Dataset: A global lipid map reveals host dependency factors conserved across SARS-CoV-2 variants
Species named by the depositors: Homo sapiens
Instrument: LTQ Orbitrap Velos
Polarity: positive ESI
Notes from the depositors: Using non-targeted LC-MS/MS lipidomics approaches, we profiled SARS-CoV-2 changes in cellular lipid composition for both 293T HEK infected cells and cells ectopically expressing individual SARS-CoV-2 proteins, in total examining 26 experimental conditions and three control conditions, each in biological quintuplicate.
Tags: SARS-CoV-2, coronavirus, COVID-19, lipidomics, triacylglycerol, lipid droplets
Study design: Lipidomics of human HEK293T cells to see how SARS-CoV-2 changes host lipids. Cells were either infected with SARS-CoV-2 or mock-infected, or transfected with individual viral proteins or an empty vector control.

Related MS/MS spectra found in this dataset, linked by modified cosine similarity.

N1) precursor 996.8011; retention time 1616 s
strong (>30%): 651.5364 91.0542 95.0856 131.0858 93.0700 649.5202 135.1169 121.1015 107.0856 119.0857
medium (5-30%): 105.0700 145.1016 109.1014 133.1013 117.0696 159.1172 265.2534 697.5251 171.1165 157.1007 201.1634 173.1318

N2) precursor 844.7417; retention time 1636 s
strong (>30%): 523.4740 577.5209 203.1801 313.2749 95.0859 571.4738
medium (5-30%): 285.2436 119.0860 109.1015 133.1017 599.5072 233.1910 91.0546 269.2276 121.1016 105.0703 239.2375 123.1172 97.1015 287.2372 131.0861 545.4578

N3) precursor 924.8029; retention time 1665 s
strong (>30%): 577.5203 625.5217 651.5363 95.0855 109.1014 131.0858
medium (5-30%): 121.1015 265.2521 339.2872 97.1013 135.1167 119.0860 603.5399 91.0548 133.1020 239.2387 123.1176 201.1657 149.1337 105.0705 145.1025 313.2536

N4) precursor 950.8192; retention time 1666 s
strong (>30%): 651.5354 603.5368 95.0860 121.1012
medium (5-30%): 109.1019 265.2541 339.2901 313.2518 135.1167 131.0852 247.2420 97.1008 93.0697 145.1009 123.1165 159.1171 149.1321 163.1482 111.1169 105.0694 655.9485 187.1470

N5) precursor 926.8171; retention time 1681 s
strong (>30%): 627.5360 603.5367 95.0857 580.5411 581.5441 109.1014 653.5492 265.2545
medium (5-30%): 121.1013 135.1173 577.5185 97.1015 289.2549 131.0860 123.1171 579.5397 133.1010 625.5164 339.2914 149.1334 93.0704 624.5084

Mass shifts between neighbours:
N1 vs N3: delta m/z 71.9982, +C6
N5 vs N3: delta m/z 2.0142, +H2
N3 vs N2: delta m/z 80.0612, +C6H8
N4 vs N3: delta m/z 26.0162, +C2H2

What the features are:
N3: [M+NH4]+ of TG 56:6, C59H102O6 (rule-based lipid annotation).
N1: triacylglycerol; TG 62:12; C65H102O6; [M+NH4]+.
N5: The ion is C59H108NO6+. Likely class: Glycerolipids.
N2: triacylglycerol; TG 50:4; C53H94O6; [M+NH4]+.
N4: triacylglycerol; TG 58:7; C61H104O6; [M+NH4]+.
